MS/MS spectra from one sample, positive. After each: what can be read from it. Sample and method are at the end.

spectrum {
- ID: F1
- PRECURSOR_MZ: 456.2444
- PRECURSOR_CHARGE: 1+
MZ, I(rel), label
86.0602, 161, C4H8NO+
86.0965, 34, 
127.0866, 999, C6H11N2O+
132.0656, 23, 
143.0816, 45, C6H11N2O2+
155.0816, 568, C7H11N2O2+
171.0765, 109, C7H11N2O3+
268.1290, 58, C12H18N3O4+
286.1395, 48, C12H20N3O5+
302.1707, 221, C13H24N3O5+
325.1514, 47, C14H21N4O5+
399.2243, 64, C18H31N4O6+ loss of C2H3NO
438.2356, 32, 
456.2445, 192, C20H34N5O7+ precursor
}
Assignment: Likely formula C20H33N5O7 ([M+H]+, ion C20H34N5O7+). Class: Polypeptides. Confidence 0.94. It comes off at 107 s.

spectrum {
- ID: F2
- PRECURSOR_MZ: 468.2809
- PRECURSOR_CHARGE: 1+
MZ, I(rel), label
127.0866, 789, C6H11N2O+
129.1024, 65, C6H13N2O+
155.0815, 843, C7H11N2O2+
167.0815, 79, C8H11N2O2+
169.1336, 874, C9H17N2O+
187.1081, 74, C8H15N2O3+
197.1282, 258, C10H17N2O2+
215.1393, 907, C10H19N2O3+
254.1499, 296, C12H20N3O3+
255.1351, 41, 
272.1605, 999, C12H22N3O4+
381.2130, 183, C18H29N4O5+ loss of C4H9NO
450.2737, 34, 
468.2830, 743, C22H38N5O6+ precursor
}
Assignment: Likely formula C22H37N5O6 ([M+H]+, ion C22H38N5O6+). Class: Polypeptides. Confidence 0.98. It comes off at 112 s.
Ranked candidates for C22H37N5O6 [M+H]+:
  CC(C)C(NC(=O)C1CCCN1C(=O)CNC(=O)C(NC(=O)C1CCCN1)C(C)C)C(=O)O (in silico), p=22%
  none of these, p=78%

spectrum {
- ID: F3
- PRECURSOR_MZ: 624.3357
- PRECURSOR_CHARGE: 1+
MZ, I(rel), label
86.0602, 202, C4H8NO+
127.0865, 218, C6H11N2O+
143.0815, 164, C6H11N2O2+
155.0815, 295, C7H11N2O2+
171.0765, 867, C7H11N2O3+
183.1492, 886, C10H19N2O+
187.1077, 232, C8H15N2O3+
244.1293, 198, C10H18N3O4+
268.1292, 254, C12H18N3O4+
353.2185, 484, C17H29N4O4+
381.2134, 222, C18H29N4O5+
410.2398, 188, 
438.2352, 337, C20H32N5O6+
624.3359, 999, C28H46N7O9+ precursor
}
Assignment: Likely formula C28H45N7O9 ([M+H]+, ion C28H46N7O9+). Class: Polypeptides. Confidence 0.96. It comes off at 113 s.

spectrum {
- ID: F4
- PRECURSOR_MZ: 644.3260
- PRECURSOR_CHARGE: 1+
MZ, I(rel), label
86.0601, 265, C4H8NO+
86.0965, 309, C5H12N+
143.1179, 133, C7H15N2O+
159.0764, 124, C6H11N2O3+
187.0713, 351, C7H11N2O4+
189.0869, 999, C7H13N2O4+
227.1392, 258, C11H19N2O3+
255.1339, 315, C12H19N2O4+
286.1393, 186, C12H20N3O5+
343.1612, 158, 
357.1769, 151, 
428.2503, 315, 
438.2349, 147, 
456.2455, 359, 
}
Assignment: Likely formula C27H45N7O11 ([M+H]+, ion C27H46N7O11+). Confidence 0.93. It comes off at 114 s.

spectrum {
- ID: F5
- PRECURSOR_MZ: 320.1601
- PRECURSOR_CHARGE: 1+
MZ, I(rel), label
116.0706, 999, C5H10NO2+
120.0808, 428, C8H10N+
127.0866, 45, C6H11N2O+
155.0815, 26, 
173.0924, 19, 
177.1023, 411, C10H13N2O+
205.0972, 45, C11H13N2O2+
320.1603, 11, C16H22N3O4+ precursor
}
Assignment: Likely formula C16H21N3O4 ([M+H]+, ion C16H22N3O4+). Class: Carboxylic acids and derivatives. Confidence 1.00. It comes off at 115 s.
Ranked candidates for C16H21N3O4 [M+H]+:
  Gly-Phe-Pro, NCC(=O)NC(Cc1ccccc1)C(=O)N1CCCC1C(=O)O, p=46%
  Phe-Gly-Pro, NC(Cc1ccccc1)C(=O)NCC(=O)N1CCCC1C(=O)O, p=9%
  none of these, p=45%

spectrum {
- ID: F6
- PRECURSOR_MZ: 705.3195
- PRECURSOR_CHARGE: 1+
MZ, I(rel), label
86.0602, 679, C4H8NO+
120.0808, 208, C8H10N+
143.0816, 290, C6H11N2O2+
147.0765, 45, C5H11N2O3+
171.0765, 784, C7H11N2O3+
188.1031, 362, C7H14N3O3+
203.1183, 53, C12H15N2O+
260.1242, 999, C10H18N3O5+
290.1499, 149, C15H20N3O3+
299.1350, 49, C12H19N4O5+
318.1446, 133, C16H20N3O4+
418.2087, 239, 
446.2035, 293, 
577.2623, 251, C26H37N6O9+
}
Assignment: Likely formula C31H44N8O11 ([M+H]+, ion C31H45N8O11+). Confidence 0.92. It comes off at 119 s.

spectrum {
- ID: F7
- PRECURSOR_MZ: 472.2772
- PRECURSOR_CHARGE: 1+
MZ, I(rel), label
86.0602, 581, C4H8NO+
86.0965, 532, C5H12N+
143.0815, 324, C6H11N2O2+
143.1179, 213, C7H15N2O+
171.0765, 999, C7H11N2O3+
171.1125, 165, C8H15N2O2+
189.1234, 201, C8H17N2O3+
199.1441, 183, C10H19N2O2+
227.1393, 201, C11H19N2O3+
256.1657, 129, C12H22N3O3+
284.1603, 482, C13H22N3O4+
359.1927, 786, C15H27N4O6+
369.2502, 178, C18H33N4O4+
472.2773, 614, C21H38N5O7+ precursor
}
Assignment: Likely formula C21H37N5O7 ([M+H]+, ion C21H38N5O7+). Confidence 0.99. It comes off at 127 s.

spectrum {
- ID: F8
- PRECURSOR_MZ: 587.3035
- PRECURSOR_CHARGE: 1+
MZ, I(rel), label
86.0966, 999, C5H12N+
127.0503, 164, C5H7N2O2+
132.0656, 510, C5H10NO3+
143.1180, 333, C7H15N2O+
171.0766, 151, C7H11N2O3+
171.1128, 169, C8H15N2O2+
211.1806, 287, C12H23N2O+
286.1396, 206, C12H20N3O5+
315.1655, 161, 
343.1620, 230, C14H23N4O6+
410.2404, 159, C19H32N5O5+
417.1982, 165, C17H29N4O8+
428.2506, 434, 
456.2452, 375, C20H34N5O7+
}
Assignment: Likely formula C25H42N6O10 ([M+H]+, ion C25H43N6O10+). Confidence 1.00. It comes off at 129 s.

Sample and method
Organism or sample type: Pseudomonas sp. 1606
Mass spectrometer: Q Exactive
Preparation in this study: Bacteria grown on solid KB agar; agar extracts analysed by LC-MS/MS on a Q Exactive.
Time: 48 h
Dataset: Pseud Bac interaction
Keywords: Bacterial interactions
